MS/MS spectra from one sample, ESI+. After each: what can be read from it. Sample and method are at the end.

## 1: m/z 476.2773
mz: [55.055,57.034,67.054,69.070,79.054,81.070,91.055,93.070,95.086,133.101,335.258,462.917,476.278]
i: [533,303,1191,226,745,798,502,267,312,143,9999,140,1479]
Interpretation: Lipid: LPE 18:3 (C23H42NO7P, [M+H]+). Retention 17.3 min.
Peaks: 476.278 C23H43NO7P+ precursor; 335.258 C21H35O3+ (C2H8NO4P lost); 91.055 C7H7+; 81.070 C6H9+; 79.054 C6H7+; 67.054 C5H7+; 55.055 C4H7+

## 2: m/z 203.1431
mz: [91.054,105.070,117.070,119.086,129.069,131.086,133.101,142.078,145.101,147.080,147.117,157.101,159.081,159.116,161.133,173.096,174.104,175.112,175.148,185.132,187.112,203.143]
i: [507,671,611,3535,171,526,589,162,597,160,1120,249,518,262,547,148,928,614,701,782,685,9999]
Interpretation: Composition C14H19O+; not identified further. Estimated probability 1.00. Retention 17.3 min.
Peaks: 203.143 C14H19O+ precursor; 187.112 C13H15O+ (CH4 lost); 185.132 C14H17+ (H2O lost); 175.148 C13H19+ (CO lost); 175.112 C12H15O+ (C2H4 lost); 174.104 C12H14O+•; 173.096 C12H13O+ (C2H6 lost); 161.133 C12H17+ (C2H2O lost); 159.116 C12H15+ (C2H4O lost); 159.081 C11H11O+ (C3H8 lost); 157.101 C12H13+ (C2H6O lost); 147.117 C11H15+ (C3H4O lost); 147.080 C10H11O+ (C4H8 lost); 145.101 C11H13+ (C3H6O lost); 133.101 C10H13+ (C4H6O lost); 131.086 C10H11+ (C4H8O lost); 129.069 C10H9+ (C4H10O lost); 119.086 C9H11+ (C5H8O lost); 117.070 C9H9+ (C5H10O lost); 105.070 C8H9+ (C6H10O lost); 91.054 C7H7+ (C7H12O lost)

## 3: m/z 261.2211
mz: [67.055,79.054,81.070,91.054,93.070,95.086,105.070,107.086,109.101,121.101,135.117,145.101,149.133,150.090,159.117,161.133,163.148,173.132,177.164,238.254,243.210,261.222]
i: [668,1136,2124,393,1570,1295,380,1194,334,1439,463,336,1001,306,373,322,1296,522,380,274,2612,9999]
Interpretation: Composition C18H29O+; not identified further. Estimated probability 1.00. Retention 17.4 min.
Peaks: 261.222 C18H29O+ precursor; 243.210 C18H27+ (H2O lost); 177.164 C13H21+ (C5H8O lost); 173.132 C13H17+ (C5H12O lost); 163.148 C12H19+ (C6H10O lost); 161.133 C12H17+ (C6H12O lost); 159.117 C12H15+ (C6H14O lost); 149.133 C11H17+ (C7H12O lost); 145.101 C11H13+ (C7H16O lost); 135.117 C10H15+ (C8H14O lost); 121.101 C9H13+ (C9H16O lost); 109.101 C8H13+ (C10H16O lost); 107.086 C8H11+ (C10H18O lost); 105.070 C8H9+ (C10H20O lost); 95.086 C7H11+ (C11H18O lost); 93.070 C7H9+ (C11H20O lost); 91.054 C7H7+ (C11H22O lost); 81.070 C6H9+ (C12H20O lost); 79.054 C6H7+ (C12H22O lost); 67.055 C5H7+ (C13H22O lost)

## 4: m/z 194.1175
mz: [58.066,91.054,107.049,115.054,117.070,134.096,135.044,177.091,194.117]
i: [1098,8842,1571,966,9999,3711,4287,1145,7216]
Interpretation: Composition C11H16NO2+; not identified further. Estimated probability 1.00. Retention 17.4 min.
Peaks: 194.117 C11H16NO2+ precursor; 177.091 C11H13O2+ (NH3 lost); 135.044 C8H7O2+ (C3H9N lost); 134.096 C9H12N+ (C2H4O2 lost); 117.070 C9H9+ (C2H7NO2 lost); 115.054 C9H7+ (C2H9NO2 lost); 107.049 C7H7O+ (C4H9NO lost); 91.054 C7H7+ (C4H9NO2 lost); 58.066 C3H8N+ (C8H8O2 lost)

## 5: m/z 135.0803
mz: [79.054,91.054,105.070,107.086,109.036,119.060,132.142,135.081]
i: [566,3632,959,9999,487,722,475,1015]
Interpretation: C9H11O+; most likely C9H10O as [M+H]+. No structure assigned. Class: Benzene and substituted derivatives. Estimated probability 0.94. Retention 17.5 min.
Peaks: 135.081 C9H11O+ precursor; 107.086 C8H11+ (CO lost); 105.070 C8H9+ (CH2O lost); 91.054 C7H7+ (C2H4O lost); 79.054 C6H7+ (C3H4O lost)
Candidates for C9H10O [M+H]+, with the chance of each: 3,4-Dimethylbenzaldehyde, Cc1ccc(C=O)cc1C: 10%; 2,4-Dimethylbenzaldehyde, Cc1ccc(C=O)c(C)c1: 10%; none of these: 80%

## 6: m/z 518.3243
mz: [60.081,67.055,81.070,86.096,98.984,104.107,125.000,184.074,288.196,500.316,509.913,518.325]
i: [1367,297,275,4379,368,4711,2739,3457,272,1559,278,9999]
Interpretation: [M+H]+ of LPC 18:3, C26H48NO7P (rule-based lipid annotation). Retention 17.5 min.
Peaks: 518.325 C26H49NO7P+ precursor; 184.074 C5H15NO4P+; 125.000 C2H6O4P+; 104.107 C5H14NO+; 98.984 H4O4P+; 86.096 C5H12N+; 81.070 C6H9+; 67.055 C5H7+; 60.081 C3H10N+

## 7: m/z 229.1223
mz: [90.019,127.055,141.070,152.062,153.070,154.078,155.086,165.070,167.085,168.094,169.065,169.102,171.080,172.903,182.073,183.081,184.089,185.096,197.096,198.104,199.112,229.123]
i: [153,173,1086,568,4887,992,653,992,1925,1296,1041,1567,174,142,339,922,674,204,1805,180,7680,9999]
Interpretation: Composition C15H17O2+; not identified further. Estimated probability 1.00. Retention 17.5 min.
Peaks: 229.123 C15H17O2+ precursor; 199.112 C14H15O+ (CH2O lost); 197.096 C14H13O+ (CH4O lost); 183.081 C13H11O+ (C2H6O lost); 169.102 C13H13+ (C2H4O2 lost); 169.065 C12H9O+ (C3H8O lost); 168.094 C13H12+•; 167.085 C13H11+ (C2H6O2 lost); 165.070 C13H9+ (C2H8O2 lost); 155.086 C12H11+ (C3H6O2 lost); 154.078 C12H10+•; 153.070 C12H9+ (C3H8O2 lost); 141.070 C11H9+ (C4H8O2 lost)

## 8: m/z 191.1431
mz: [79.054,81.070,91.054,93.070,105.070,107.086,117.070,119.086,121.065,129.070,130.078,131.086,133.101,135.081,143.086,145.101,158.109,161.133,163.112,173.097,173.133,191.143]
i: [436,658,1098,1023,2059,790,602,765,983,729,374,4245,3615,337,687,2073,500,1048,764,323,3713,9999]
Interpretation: Composition C13H19O+; not identified further. Estimated probability 1.00. Retention 17.5 min.
Peaks: 191.143 C13H19O+ precursor; 173.133 C13H17+ (H2O lost); 163.112 C11H15O+ (C2H4 lost); 161.133 C12H17+ (CH2O lost); 158.109 C12H14+•; 145.101 C11H13+ (C2H6O lost); 143.086 C11H11+ (C2H8O lost); 135.081 C9H11O+ (C4H8 lost); 133.101 C10H13+ (C3H6O lost); 131.086 C10H11+ (C3H8O lost); 129.070 C10H9+ (C3H10O lost); 121.065 C8H9O+ (C5H10 lost); 119.086 C9H11+ (C4H8O lost); 117.070 C9H9+ (C4H10O lost); 107.086 C8H11+ (C5H8O lost); 105.070 C8H9+ (C5H10O lost); 93.070 C7H9+ (C6H10O lost); 91.054 C7H7+ (C6H12O lost); 81.070 C6H9+ (C7H10O lost); 79.054 C6H7+ (C7H12O lost)

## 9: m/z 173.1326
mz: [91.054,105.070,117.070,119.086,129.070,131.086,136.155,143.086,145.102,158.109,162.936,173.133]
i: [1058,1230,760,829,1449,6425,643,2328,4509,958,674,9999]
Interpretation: Composition C13H17+; not identified further. Estimated probability 1.00. Retention 17.5 min.
Peaks: 173.133 C13H17+ precursor; 158.109 C12H14+•; 145.102 C11H13+ (C2H4 lost); 143.086 C11H11+ (C2H6 lost); 131.086 C10H11+ (C3H6 lost); 129.070 C10H9+ (C3H8 lost); 119.086 C9H11+ (C4H6 lost); 117.070 C9H9+ (C4H8 lost); 105.070 C8H9+ (C5H8 lost); 91.054 C7H7+ (C6H10 lost)

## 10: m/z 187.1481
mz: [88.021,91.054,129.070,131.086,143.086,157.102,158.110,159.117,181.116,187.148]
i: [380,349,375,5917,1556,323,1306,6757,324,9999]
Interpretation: Composition C14H19+; not identified further. Estimated probability 0.99. Retention 17.6 min.
Peaks: 187.148 C14H19+ precursor; 159.117 C12H15+ (C2H4 lost); 158.110 C12H14+•; 157.102 C12H13+ (C2H6 lost); 143.086 C11H11+ (C3H8 lost); 131.086 C10H11+ (C4H8 lost); 129.070 C10H9+ (C4H10 lost); 91.054 C7H7+ (C7H12 lost)

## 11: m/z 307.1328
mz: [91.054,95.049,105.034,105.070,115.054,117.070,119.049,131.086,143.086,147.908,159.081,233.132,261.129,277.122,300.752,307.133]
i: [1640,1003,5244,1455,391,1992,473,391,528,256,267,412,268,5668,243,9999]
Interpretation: Composition C20H19O3+; not identified further. Estimated probability 0.99. Retention 17.6 min.
Peaks: 307.133 C20H19O3+ precursor; 277.122 C19H17O2+ (CH2O lost); 261.129 C19H17O+ (CH2O2 lost); 159.081 C11H11O+ (C9H8O2 lost); 143.086 C11H11+ (C9H8O3 lost); 131.086 C10H11+ (C10H8O3 lost); 119.049 C8H7O+ (C12H12O2 lost); 117.070 C9H9+ (C11H10O3 lost); 115.054 C9H7+ (C11H12O3 lost); 105.070 C8H9+; 105.034 C7H5O+; 95.049 C6H7O+; 91.054 C7H7+

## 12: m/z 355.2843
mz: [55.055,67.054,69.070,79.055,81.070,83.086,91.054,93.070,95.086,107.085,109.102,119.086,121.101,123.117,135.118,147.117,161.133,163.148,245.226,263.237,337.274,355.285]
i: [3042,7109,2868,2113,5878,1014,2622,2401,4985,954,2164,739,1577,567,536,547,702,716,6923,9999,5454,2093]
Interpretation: Tentative: MG 18:2 (C21H38O4, [M+H]+). (monoacylglycerol). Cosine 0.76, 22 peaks. Retention 17.7 min.
Peaks: 355.285 C21H39O4+ precursor; 337.274 C21H37O3+ (H2O lost); 263.237 C18H31O+ (C3H8O3 lost); 245.226 C18H29+ (C3H10O4 lost); 163.148 C12H19+ (C9H20O4 lost); 161.133 C12H17+ (C9H22O4 lost); 147.117 C11H15+; 135.118 C10H15+; 123.117 C9H15+; 121.101 C9H13+; 119.086 C9H11+; 109.102 C8H13+; 107.085 C8H11+; 95.086 C7H11+; 93.070 C7H9+; 91.054 C7H7+; 83.086 C6H11+; 81.070 C6H9+; 79.055 C6H7+

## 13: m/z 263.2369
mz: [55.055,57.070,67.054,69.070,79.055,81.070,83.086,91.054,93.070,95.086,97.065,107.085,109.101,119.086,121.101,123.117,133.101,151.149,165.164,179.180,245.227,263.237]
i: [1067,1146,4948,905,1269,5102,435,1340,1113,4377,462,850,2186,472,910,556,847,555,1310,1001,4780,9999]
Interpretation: Composition C18H31O+; not identified further. Class: Fatty Acyls. Estimated probability 1.00. Retention 17.8 min.
Peaks: 263.237 C18H31O+ precursor; 245.227 C18H29+ (H2O lost); 179.180 C13H23+ (C5H8O lost); 165.164 C12H21+ (C6H10O lost); 151.149 C11H19+ (C7H12O lost); 133.101 C10H13+ (C8H18O lost); 123.117 C9H15+ (C9H16O lost); 121.101 C9H13+ (C9H18O lost); 119.086 C9H11+ (C9H20O lost); 109.101 C8H13+ (C10H18O lost); 107.085 C8H11+ (C10H20O lost); 97.065 C6H9O+ (C12H22 lost); 95.086 C7H11+ (C11H20O lost); 93.070 C7H9+ (C11H22O lost); 91.054 C7H7+ (C11H24O lost); 83.086 C6H11+ (C12H20O lost); 81.070 C6H9+ (C12H22O lost); 79.055 C6H7+ (C12H24O lost); 69.070 C5H9+ (C13H22O lost); 67.054 C5H7+ (C13H24O lost); 57.070 C4H9+; 55.055 C4H7+

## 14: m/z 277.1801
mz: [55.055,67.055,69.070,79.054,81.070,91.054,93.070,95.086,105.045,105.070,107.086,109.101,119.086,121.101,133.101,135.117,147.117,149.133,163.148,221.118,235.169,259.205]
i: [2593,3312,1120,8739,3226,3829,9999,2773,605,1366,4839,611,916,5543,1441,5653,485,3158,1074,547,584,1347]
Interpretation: Composition C17H25O3+; not identified further. Estimated probability 1.00. Retention 17.8 min.
Peaks: 235.169 C15H23O2+ (C2H2O lost); 221.118 C13H17O3+ (C4H8 lost); 163.148 C12H19+ (C5H6O3 lost); 149.133 C11H17+ (C6H8O3 lost); 147.117 C11H15+ (C6H10O3 lost); 135.117 C10H15+ (C7H10O3 lost); 133.101 C10H13+ (C7H12O3 lost); 121.101 C9H13+ (C8H12O3 lost); 119.086 C9H11+ (C8H14O3 lost); 109.101 C8H13+ (C9H12O3 lost); 107.086 C8H11+ (C9H14O3 lost); 105.070 C8H9+ (C9H16O3 lost); 95.086 C7H11+ (C10H14O3 lost); 93.070 C7H9+ (C10H16O3 lost); 91.054 C7H7+ (C10H18O3 lost); 81.070 C6H9+ (C11H16O3 lost); 79.054 C6H7+ (C11H18O3 lost); 69.070 C5H9+; 67.055 C5H7+; 55.055 C4H7+

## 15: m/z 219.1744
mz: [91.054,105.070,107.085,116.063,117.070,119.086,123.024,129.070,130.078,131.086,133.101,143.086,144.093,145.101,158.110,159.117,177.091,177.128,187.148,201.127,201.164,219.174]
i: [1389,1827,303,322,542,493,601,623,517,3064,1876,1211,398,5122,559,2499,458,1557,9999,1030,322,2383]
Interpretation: Composition C15H23O+; not identified further. Estimated probability 1.00. Retention 17.8 min.
Peaks: 219.174 C15H23O+ precursor; 187.148 C14H19+ (CH4O lost); 177.128 C12H17O+ (C3H6 lost); 159.117 C12H15+ (C3H8O lost); 145.101 C11H13+ (C4H10O lost); 133.101 C10H13+ (C5H10O lost); 131.086 C10H11+ (C5H12O lost); 119.086 C9H11+ (C6H12O lost); 117.070 C9H9+ (C6H14O lost); 105.070 C8H9+ (C7H14O lost); 91.054 C7H7+ (C8H16O lost)

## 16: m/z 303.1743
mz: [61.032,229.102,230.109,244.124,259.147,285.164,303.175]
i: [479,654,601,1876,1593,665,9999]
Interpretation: Composition C22H23O+; not identified further. Estimated probability 0.99. Retention 17.8 min.
Peaks: 303.175 C22H23O+ precursor; 285.164 C22H21+ (H2O lost); 244.124 C19H16+•; 230.109 C18H14+•; 229.102 C18H13+ (C4H10O lost)

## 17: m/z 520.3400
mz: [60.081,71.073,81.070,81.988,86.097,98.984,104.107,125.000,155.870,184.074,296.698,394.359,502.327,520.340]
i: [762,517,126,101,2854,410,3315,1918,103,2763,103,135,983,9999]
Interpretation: Lipid: LPC 18:2 (C26H50NO7P, [M+H]+). Retention 17.9 min.
Peaks: 520.340 C26H51NO7P+ precursor; 184.074 C5H15NO4P+; 125.000 C2H6O4P+; 104.107 C5H14NO+; 98.984 H4O4P+; 86.097 C5H12N+; 60.081 C3H10N+

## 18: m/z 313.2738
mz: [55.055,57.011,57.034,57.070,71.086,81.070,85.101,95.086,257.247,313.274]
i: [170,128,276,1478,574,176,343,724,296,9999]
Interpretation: Composition C19H37O3+; not identified further. Class: Glycerolipids. Estimated probability 1.00. Retention 17.9 min.
Peaks: 313.274 C19H37O3+ precursor; 95.086 C7H11+; 85.101 C6H13+; 81.070 C6H9+; 71.086 C5H11+; 57.070 C4H9+; 57.034 C3H5O+; 55.055 C4H7+

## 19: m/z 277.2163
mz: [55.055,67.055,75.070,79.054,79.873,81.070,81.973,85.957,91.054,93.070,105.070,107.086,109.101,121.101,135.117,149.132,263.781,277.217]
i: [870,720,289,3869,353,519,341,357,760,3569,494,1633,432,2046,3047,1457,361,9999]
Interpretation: Composition C18H29O2+; not identified further. Class: Fatty Acyls. Estimated probability 1.00. Retention 17.9 min.
Peaks: 277.217 C18H29O2+ precursor; 149.132 C11H17+ (C7H12O2 lost); 135.117 C10H15+ (C8H14O2 lost); 121.101 C9H13+ (C9H16O2 lost); 109.101 C8H13+ (C10H16O2 lost); 107.086 C8H11+ (C10H18O2 lost); 105.070 C8H9+ (C10H20O2 lost); 93.070 C7H9+ (C11H20O2 lost); 91.054 C7H7+ (C11H22O2 lost); 81.070 C6H9+ (C12H20O2 lost); 79.054 C6H7+ (C12H22O2 lost); 67.055 C5H7+; 55.055 C4H7+

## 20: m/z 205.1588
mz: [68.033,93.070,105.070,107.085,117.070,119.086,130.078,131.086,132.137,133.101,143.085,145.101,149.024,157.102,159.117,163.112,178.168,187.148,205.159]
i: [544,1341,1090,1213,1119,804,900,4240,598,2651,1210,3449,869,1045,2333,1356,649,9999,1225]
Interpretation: Composition C14H21O+; not identified further. Estimated probability 1.00. Retention 17.9 min.
Peaks: 205.159 C14H21O+ precursor; 187.148 C14H19+ (H2O lost); 163.112 C11H15O+ (C3H6 lost); 159.117 C12H15+ (C2H6O lost); 157.102 C12H13+ (C2H8O lost); 145.101 C11H13+ (C3H8O lost); 143.085 C11H11+ (C3H10O lost); 133.101 C10H13+ (C4H8O lost); 131.086 C10H11+ (C4H10O lost); 119.086 C9H11+ (C5H10O lost); 117.070 C9H9+ (C5H12O lost); 107.085 C8H11+ (C6H10O lost); 105.070 C8H9+ (C6H12O lost); 93.070 C7H9+ (C7H12O lost)
Candidates for C14H22O2 [M+H-H2O]+, with the chance of each: 1-[3-(2-hydroxy-2-methylpropyl)phenyl]-2-methylpropan-2-ol, CC(C)(O)Cc1cccc(CC(C)(C)O)c1: 6%; 1-[4-(2-hydroxy-2-methylpropyl)phenyl]-2-methylpropan-2-ol, CC(C)(O)Cc1ccc(CC(C)(C)O)cc1: 4%; 1-[4-(1-hydroxy-2-methylpropyl)phenyl]-2-methylpropan-1-ol, CC(C)C(O)c1ccc(C(O)C(C)C)cc1: 3%; none of these: 87%

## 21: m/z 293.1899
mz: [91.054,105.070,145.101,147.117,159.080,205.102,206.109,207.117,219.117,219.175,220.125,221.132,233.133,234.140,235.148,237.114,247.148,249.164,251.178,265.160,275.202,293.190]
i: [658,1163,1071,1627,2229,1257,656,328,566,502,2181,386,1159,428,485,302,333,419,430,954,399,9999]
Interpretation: Level 4: C21H25O+. Retention 17.9 min.
Peaks: 293.190 C21H25O+ precursor; 265.160 C19H21O+ (C2H4 lost); 249.164 C19H21+ (C2H4O lost); 247.148 C19H19+ (C2H6O lost); 235.148 C18H19+ (C3H6O lost); 234.140 C18H18+•; 233.133 C18H17+ (C3H8O lost); 220.125 C17H16+•; 219.117 C17H15+ (C4H10O lost); 207.117 C16H15+ (C5H10O lost); 206.109 C16H14+•; 205.102 C16H13+ (C5H12O lost); 159.080 C11H11O+ (C10H14 lost); 147.117 C11H15+ (C10H10O lost); 145.101 C11H13+ (C10H12O lost); 105.070 C8H9+ (C13H16O lost); 91.054 C7H7+

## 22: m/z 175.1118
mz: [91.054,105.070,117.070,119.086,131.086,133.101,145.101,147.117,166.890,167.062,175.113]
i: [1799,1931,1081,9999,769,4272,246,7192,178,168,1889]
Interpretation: Composition C12H15O+; not identified further. Estimated probability 1.00. Retention 17.9 min.
Peaks: 175.113 C12H15O+ precursor; 147.117 C11H15+ (CO lost); 133.101 C10H13+ (C2H2O lost); 131.086 C10H11+ (C2H4O lost); 119.086 C9H11+ (C3H4O lost); 117.070 C9H9+ (C3H6O lost); 105.070 C8H9+ (C4H6O lost); 91.054 C7H7+ (C5H8O lost)

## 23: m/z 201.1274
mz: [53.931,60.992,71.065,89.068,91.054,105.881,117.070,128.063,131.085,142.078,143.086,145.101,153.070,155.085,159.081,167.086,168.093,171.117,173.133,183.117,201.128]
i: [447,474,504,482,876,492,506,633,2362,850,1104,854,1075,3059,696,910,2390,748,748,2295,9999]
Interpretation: Composition C14H17O+; not identified further. Estimated probability 0.98. Retention 17.9 min.
Peaks: 201.128 C14H17O+ precursor; 183.117 C14H15+ (H2O lost); 173.133 C13H17+ (CO lost); 171.117 C13H15+ (CH2O lost); 168.093 C13H12+•; 167.086 C13H11+ (CH6O lost); 159.081 C11H11O+ (C3H6 lost); 155.085 C12H11+ (C2H6O lost); 153.070 C12H9+ (C2H8O lost); 145.101 C11H13+ (C3H4O lost); 143.086 C11H11+ (C3H6O lost); 142.078 C11H10+•; 131.085 C10H11+ (C4H6O lost); 128.063 C10H8+•; 117.070 C9H9+ (C5H8O lost); 91.054 C7H7+ (C7H10O lost)

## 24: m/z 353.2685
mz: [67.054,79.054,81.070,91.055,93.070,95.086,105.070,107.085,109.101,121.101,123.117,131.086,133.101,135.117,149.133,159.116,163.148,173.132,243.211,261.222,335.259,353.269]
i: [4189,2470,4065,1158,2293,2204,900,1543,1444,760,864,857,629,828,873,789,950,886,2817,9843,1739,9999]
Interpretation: Composition C21H37O4+; not identified further. Class: Fatty Acyls. Estimated probability 1.00. Retention 18.0 min.
Peaks: 353.269 C21H37O4+ precursor; 335.259 C21H35O3+ (H2O lost); 261.222 C18H29O+ (C3H8O3 lost); 243.211 C18H27+ (C3H10O4 lost); 173.132 C13H17+ (C8H20O4 lost); 163.148 C12H19+ (C9H18O4 lost); 159.116 C12H15+ (C9H22O4 lost); 149.133 C11H17+; 135.117 C10H15+; 133.101 C10H13+; 131.086 C10H11+; 123.117 C9H15+; 121.101 C9H13+; 109.101 C8H13+; 107.085 C8H11+; 105.070 C8H9+; 95.086 C7H11+; 93.070 C7H9+; 91.055 C7H7+; 81.070 C6H9+; 79.054 C6H7+; 67.054 C5H7+

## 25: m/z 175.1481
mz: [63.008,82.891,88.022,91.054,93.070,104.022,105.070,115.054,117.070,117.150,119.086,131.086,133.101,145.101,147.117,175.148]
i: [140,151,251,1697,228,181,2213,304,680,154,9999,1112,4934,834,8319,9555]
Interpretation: Composition C13H19+; not identified further. Estimated probability 1.00. Retention 18.0 min.
Peaks: 175.148 C13H19+ precursor; 147.117 C11H15+ (C2H4 lost); 145.101 C11H13+ (C2H6 lost); 133.101 C10H13+ (C3H6 lost); 131.086 C10H11+ (C3H8 lost); 119.086 C9H11+ (C4H8 lost); 117.070 C9H9+ (C4H10 lost); 105.070 C8H9+ (C5H10 lost); 91.054 C7H7+ (C6H12 lost)

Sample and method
Mass spectrometer: Thermo Q-Exactive Focus
Sample: run type: pooled QC
Data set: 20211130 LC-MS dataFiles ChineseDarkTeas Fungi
